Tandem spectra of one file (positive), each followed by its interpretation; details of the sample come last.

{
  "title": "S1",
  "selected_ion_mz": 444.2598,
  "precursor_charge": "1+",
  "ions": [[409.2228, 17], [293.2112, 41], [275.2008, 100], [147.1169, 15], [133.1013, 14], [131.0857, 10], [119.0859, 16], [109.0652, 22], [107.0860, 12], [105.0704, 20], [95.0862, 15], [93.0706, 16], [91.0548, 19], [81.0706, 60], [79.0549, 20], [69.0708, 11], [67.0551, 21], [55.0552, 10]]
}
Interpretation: Likely formula C22H34O8 ([M+NH4]+, ion C22H38NO8+). Energy setting: 27.5.
Peak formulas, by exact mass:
  55.0552 C4H7+
  67.0551 C5H7+
  69.0708 C5H9+
  79.0549 C6H7+
  81.0706 C6H9+
  91.0548 C7H7+
  93.0706 C7H9+
  95.0862 C7H11+
  105.0704 C8H9+
  107.0860 C8H11+
  109.0652 C7H9O+
  119.0859 C9H11+
  131.0857 C10H11+
  133.1013 C10H13+
  147.1169 C11H15+
  275.2008 C18H27O2+
  293.2112 C18H29O3+
  409.2228 C22H33O7+

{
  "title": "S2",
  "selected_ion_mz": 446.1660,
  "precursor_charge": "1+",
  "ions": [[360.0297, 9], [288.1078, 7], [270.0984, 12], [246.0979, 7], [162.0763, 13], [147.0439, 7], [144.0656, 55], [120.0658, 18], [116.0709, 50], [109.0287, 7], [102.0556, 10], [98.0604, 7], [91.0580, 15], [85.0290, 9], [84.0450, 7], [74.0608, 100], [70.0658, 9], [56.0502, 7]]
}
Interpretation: Tentative composition C19H28NO11+. Energy setting: 27.5.
Peak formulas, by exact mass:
  56.0502 C3H6N+
  70.0658 C4H8N+
  74.0608 C3H8NO+
  84.0450 C4H6NO+
  85.0290 C4H5O2+
  98.0604 C5H8NO+
  102.0556 C4H8NO2+
  109.0287 C6H5O2+
  116.0709 C5H10NO2+
  120.0658 C4H10NO3+
  144.0656 C6H10NO3+
  147.0439 C9H7O2+
  162.0763 C6H12NO4+
  246.0979 C10H16NO6+
  270.0984 C12H16NO6+
  288.1078 C12H18NO7+

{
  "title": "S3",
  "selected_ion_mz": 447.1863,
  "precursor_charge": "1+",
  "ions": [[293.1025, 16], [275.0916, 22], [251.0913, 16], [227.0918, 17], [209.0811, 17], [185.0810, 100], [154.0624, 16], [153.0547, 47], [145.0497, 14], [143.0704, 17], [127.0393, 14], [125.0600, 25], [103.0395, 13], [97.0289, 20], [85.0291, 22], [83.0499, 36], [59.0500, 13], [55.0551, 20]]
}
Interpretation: Likely formula C20H30O11 ([M+H]+, ion C20H31O11+). Energy setting: 27.5.
Possible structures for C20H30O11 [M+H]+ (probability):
  COc1cc(OC2OC(COC(=O)CC(C)(C)O)C(O)C(O)C2O)cc(OC)c1OC (in silico): 0.14
  none of these: 0.86
Peak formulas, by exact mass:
  55.0551 C4H7+
  59.0500 C3H7O+
  83.0499 C5H7O+
  85.0291 C4H5O2+
  97.0289 C5H5O2+
  103.0395 C4H7O3+
  125.0600 C7H9O2+
  127.0393 C6H7O3+
  143.0704 C7H11O3+
  145.0497 C6H9O4+
  153.0547 C8H9O3+
  154.0624 C8H10O3+•
  185.0810 C9H13O4+
  209.0811 C11H13O4+
  227.0918 C11H15O5+
  251.0913 C13H15O5+

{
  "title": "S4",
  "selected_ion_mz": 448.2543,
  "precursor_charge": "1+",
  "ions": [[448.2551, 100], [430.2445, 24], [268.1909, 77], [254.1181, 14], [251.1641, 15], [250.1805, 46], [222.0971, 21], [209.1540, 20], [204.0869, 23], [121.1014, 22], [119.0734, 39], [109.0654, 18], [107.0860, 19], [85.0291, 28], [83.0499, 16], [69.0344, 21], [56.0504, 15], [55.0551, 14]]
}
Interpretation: Tentative composition C21H38NO9+. Energy setting: 27.5.
Peak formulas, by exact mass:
  55.0551 C4H7+
  56.0504 C3H6N+
  69.0344 C4H5O+
  83.0499 C5H7O+
  85.0291 C4H5O2+
  107.0860 C8H11+
  109.0654 C7H9O+
  119.0734 C8H9N+•
  121.1014 C9H13+
  204.0869 C8H14NO5+
  209.1540 C13H21O2+
  222.0971 C8H16NO6+
  250.1805 C15H24NO2+
  251.1641 C15H23O3+
  268.1909 C15H26NO3+
  430.2445 C21H36NO8+
  448.2551 C21H38NO9+ precursor

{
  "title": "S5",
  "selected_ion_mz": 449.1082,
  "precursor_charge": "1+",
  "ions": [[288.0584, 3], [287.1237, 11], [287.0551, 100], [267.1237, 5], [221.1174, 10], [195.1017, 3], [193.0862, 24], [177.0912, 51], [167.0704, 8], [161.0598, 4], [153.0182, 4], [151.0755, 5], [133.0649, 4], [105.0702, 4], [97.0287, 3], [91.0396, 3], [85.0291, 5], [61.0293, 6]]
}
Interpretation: The ion is C21H21O11+. Energy setting: 27.5.
Peak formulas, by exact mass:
  61.0293 C2H5O2+
  85.0291 C4H5O2+
  105.0702 C8H9+
  133.0649 C9H9O+
  151.0755 C9H11O2+
  161.0598 C10H9O2+
  167.0704 C9H11O3+
  177.0912 C11H13O2+
  193.0862 C11H13O3+
  221.1174 C13H17O3+
  287.0551 C15H11O6+

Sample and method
Species named by the depositors: Macadamia ternifolia
Mass spectrometer: Q Exactive
Data set: Reference metabolome of Macadamia ternifolia, several tissues, redundant spectra removed
